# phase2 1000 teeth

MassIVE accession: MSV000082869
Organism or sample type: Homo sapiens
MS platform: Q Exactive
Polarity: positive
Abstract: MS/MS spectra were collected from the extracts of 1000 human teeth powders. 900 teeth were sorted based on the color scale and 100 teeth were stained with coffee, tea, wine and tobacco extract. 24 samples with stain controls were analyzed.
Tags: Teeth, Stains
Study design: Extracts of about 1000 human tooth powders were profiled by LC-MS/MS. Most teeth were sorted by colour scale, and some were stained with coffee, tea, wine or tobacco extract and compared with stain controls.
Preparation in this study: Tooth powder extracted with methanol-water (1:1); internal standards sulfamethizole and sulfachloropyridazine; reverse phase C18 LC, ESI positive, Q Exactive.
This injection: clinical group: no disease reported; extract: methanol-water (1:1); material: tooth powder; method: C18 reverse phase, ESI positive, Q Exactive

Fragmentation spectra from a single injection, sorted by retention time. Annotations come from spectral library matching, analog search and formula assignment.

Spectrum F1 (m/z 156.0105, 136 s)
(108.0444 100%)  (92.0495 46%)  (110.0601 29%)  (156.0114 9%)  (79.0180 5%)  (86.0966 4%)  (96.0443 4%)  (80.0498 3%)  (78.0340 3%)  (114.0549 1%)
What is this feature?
[M+H-H2O]+ of C6H7NO3S: Sulfanilic acid, Nc1ccc(S(=O)(=O)O)cc1.
Possible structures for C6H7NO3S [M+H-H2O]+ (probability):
Sulfanilic acid, Nc1ccc(S(=O)(=O)O)cc1, p=96%
other, p=4%
Peaks:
79.0180 = C5H3O+
92.0495 = C6H6N+
108.0444 = C6H6NO+
156.0114 = C6H6NO2S+ precursor

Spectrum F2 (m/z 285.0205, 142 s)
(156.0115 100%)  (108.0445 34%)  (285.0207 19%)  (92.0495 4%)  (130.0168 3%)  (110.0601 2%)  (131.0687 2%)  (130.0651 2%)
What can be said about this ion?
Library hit: Sulfachloropyridazine; C10H9ClN4O2S; [M+H]+; Nc1ccc(S(=O)(=O)Nc2ccc(Cl)nn2)cc1.
Peaks:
92.0495 = C6H6N+
108.0445 = C6H6NO+
110.0601 = C6H8NO+
130.0168 = C4H5ClN3+
156.0115 = C6H6NO2S+
285.0207 = C10H10ClN4O2S+ precursor

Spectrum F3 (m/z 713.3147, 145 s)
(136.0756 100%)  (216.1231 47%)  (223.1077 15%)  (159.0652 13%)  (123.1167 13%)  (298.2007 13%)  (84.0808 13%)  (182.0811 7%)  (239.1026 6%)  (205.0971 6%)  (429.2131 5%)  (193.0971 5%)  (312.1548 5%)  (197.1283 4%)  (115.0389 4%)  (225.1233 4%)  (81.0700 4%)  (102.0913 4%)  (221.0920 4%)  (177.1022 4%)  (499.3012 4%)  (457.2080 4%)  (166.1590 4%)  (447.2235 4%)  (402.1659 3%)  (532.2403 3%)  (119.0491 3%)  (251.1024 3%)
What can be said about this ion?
Likely formula C34H44N6O11 ([M+H]+, ion C34H45N6O11+). Likely class: Polypeptides.
Possible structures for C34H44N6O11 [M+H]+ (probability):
CC(C)CC(NC(=O)C1CCC(=O)N1)C(=O)NC(CO)C(=O)NC(Cc1ccc(O)cc1)C(=O)NCC(=O)NC(Cc1ccc(O)cc1)C(=O)O (in silico), p=14%
CCC(C)C(NC(=O)C1CCC(=O)N1)C(=O)NC(CO)C(=O)NC(Cc1ccc(O)cc1)C(=O)NCC(=O)NC(Cc1ccc(O)cc1)C(=O)O (in silico), p=4%
other, p=82%
Peaks:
81.0700 = C6H9+
84.0808 = C5H10N+
102.0913 = C5H12NO+
115.0389 = C5H7O3+
123.1167 = C9H15+
136.0756 = C8H10NO+
159.0652 = C7H11O4+
182.0811 = C9H12NO3+
193.0971 = C10H13N2O2+
197.1283 = C10H17N2O2+
205.0971 = C11H13N2O2+
216.1231 = C10H18NO4+
221.0920 = C11H13N2O3+
223.1077 = C11H15N2O3+
225.1233 = C11H17N2O3+
239.1026 = C11H15N2O4+
298.2007 = C16H28NO4+
312.1548 = C14H22N3O5+

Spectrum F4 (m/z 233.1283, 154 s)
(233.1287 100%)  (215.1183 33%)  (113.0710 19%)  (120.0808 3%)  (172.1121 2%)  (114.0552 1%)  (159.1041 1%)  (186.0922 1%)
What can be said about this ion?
Likely formula C13H16N2O2 ([M+H]+, ion C13H17N2O2+).
Peaks:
113.0710 = C5H9N2O+
114.0552 = C5H8NO2+
120.0808 = C8H10N+
172.1121 = C12H14N+
215.1183 = C13H15N2O+
233.1287 = C13H17N2O2+ precursor

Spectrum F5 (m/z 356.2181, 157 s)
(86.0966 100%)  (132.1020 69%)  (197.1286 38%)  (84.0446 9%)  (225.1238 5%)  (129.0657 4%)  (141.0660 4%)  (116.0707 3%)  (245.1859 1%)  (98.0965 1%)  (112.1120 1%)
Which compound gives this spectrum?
The ion is C17H30N3O5+.
Peaks:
84.0446 = C4H6NO+
86.0966 = C5H12N+
129.0657 = C5H9N2O2+
132.1020 = C6H14NO2+
141.0660 = C6H9N2O2+
197.1286 = C10H17N2O2+
225.1238 = C11H17N2O3+

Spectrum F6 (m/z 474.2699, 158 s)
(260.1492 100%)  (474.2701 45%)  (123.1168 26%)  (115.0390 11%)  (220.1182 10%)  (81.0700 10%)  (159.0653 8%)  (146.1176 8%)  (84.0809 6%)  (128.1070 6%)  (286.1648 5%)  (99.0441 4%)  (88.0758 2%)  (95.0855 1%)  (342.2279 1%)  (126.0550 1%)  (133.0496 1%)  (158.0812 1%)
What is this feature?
Likely formula C23H39NO9 ([M+H]+, ion C23H40NO9+). Likely class: Carboxylic acids and derivatives.
Possible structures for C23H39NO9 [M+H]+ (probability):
COC(=O)CCC(=O)OCCOCCN1C(C)(C)CC(OC(=O)CCC(=O)OC)CC1(C)C (in silico), p=22%
other, p=78%
Peaks:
81.0700 = C6H9+
84.0809 = C5H10N+
115.0390 = C5H7O3+
123.1168 = C9H15+
128.1070 = C7H14NO+
146.1176 = C7H16NO2+
159.0653 = C7H11O4+
220.1182 = C9H18NO5+
260.1492 = C12H22NO5+
286.1648 = C14H24NO5+
474.2701 = C23H40NO9+ precursor

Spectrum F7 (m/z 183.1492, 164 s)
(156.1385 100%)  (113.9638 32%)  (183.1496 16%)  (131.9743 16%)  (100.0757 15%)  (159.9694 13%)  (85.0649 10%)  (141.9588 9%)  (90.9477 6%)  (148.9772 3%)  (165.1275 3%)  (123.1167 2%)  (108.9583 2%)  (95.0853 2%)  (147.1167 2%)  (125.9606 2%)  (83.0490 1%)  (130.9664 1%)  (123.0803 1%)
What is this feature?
Likely formula C10H18N2O ([M+H]+, ion C10H19N2O+).
Peaks:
85.0649 = C5H9O+
100.0757 = C5H10NO+
156.1385 = C9H18NO+
183.1496 = C10H19N2O+ precursor

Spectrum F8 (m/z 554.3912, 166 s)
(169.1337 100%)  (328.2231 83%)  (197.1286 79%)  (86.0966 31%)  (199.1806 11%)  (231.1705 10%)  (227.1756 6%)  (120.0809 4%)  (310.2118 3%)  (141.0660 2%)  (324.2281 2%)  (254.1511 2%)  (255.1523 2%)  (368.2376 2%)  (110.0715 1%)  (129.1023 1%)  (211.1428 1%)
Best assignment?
Likely formula C28H51N5O6 ([M+H]+, ion C28H52N5O6+).
Peaks:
86.0966 = C5H12N+
120.0809 = C8H10N+
169.1337 = C9H17N2O+
197.1286 = C10H17N2O2+
199.1806 = C11H23N2O+
227.1756 = C12H23N2O2+
231.1705 = C11H23N2O3+
328.2231 = C16H30N3O4+

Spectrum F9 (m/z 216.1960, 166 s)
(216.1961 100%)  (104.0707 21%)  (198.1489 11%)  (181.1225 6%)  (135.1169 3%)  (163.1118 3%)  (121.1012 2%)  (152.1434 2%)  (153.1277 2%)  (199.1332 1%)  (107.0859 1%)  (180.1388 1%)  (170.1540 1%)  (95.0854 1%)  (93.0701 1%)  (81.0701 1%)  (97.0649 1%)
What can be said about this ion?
The ion is C12H26NO2+.
Peaks:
104.0707 = C4H10NO2+
107.0859 = C8H11+
121.1012 = C9H13+
135.1169 = C10H15+
152.1434 = C10H18N+
153.1277 = C10H17O+
216.1961 = C12H26NO2+ precursor

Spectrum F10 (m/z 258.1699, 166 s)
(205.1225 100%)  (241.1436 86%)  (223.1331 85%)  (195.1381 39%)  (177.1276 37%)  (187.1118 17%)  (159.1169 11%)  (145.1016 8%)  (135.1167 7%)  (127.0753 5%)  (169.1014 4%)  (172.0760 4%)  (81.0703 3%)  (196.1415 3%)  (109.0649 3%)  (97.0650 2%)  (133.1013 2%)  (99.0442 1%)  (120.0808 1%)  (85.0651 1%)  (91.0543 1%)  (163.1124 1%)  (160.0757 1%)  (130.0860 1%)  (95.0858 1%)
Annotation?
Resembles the [M+NH4]+ spectrum of Isolactarorufin (CC1(C)CC2C(C1)C(C)(O)C13CC1(COC3=O)C2O, m/z 284.1856); the precursor differs by -C2H2. That gives C13H20O4 ([M+NH4]+). The formula is firmer than the structure.
Peaks:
81.0703 = C6H9+
91.0543 = C7H7+
95.0858 = C7H11+
109.0649 = C7H9O+
133.1013 = C10H13+
135.1167 = C10H15+
145.1016 = C11H13+
159.1169 = C12H15+
163.1124 = C11H15O+
177.1276 = C12H17O+
187.1118 = C13H15O+
195.1381 = C12H19O2+
205.1225 = C13H17O2+
223.1331 = C13H19O3+
241.1436 = C13H21O4+

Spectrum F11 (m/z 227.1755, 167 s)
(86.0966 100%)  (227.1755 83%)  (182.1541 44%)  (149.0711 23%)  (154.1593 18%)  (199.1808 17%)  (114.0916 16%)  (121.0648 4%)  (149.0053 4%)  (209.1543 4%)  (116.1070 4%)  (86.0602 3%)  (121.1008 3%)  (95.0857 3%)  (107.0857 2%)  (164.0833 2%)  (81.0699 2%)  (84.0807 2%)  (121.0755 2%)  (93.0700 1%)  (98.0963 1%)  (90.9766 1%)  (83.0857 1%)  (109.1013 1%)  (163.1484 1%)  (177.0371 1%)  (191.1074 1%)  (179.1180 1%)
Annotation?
The ion is C12H23N2O2+. Likely class: Carboxylic acids and derivatives.
Peaks:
86.0966 = C5H12N+
114.0916 = C6H12NO+
121.0648 = C8H9O+
154.1593 = C10H20N+
182.1541 = C11H20NO+
199.1808 = C11H23N2O+
227.1755 = C12H23N2O2+ precursor

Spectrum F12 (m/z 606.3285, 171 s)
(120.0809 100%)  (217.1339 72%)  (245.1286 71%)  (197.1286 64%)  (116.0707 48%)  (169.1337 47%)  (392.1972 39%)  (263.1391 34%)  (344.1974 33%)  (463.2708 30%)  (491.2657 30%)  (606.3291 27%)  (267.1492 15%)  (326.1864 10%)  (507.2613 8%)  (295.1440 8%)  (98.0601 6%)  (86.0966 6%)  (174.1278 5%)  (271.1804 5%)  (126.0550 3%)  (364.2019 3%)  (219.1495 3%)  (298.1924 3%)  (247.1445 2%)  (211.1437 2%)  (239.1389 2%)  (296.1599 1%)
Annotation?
Likely formula C33H43N5O6 ([M+H]+, ion C33H44N5O6+). Likely class: Polypeptides.
Possible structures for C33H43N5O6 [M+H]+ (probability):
CC(C)C(N)C(=O)N1CCCC1C(=O)NC(Cc1ccccc1)C(=O)NC(Cc1ccccc1)C(=O)N1CCCC1C(=O)O (in silico), p=22%
other, p=78%
Peaks:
86.0966 = C5H12N+
98.0601 = C5H8NO+
116.0707 = C5H10NO2+
120.0809 = C8H10N+
169.1337 = C9H17N2O+
174.1278 = C12H16N+
197.1286 = C10H17N2O2+
217.1339 = C13H17N2O+
245.1286 = C14H17N2O2+
263.1391 = C14H19N2O3+
267.1492 = C17H19N2O+
271.1804 = C17H23N2O+
295.1440 = C18H19N2O2+
326.1864 = C19H24N3O2+
344.1974 = C19H26N3O3+
392.1972 = C23H26N3O3+
463.2708 = C27H35N4O3+
491.2657 = C28H35N4O4+
507.2613 = C28H35N4O5+
606.3291 = C33H44N5O6+ precursor
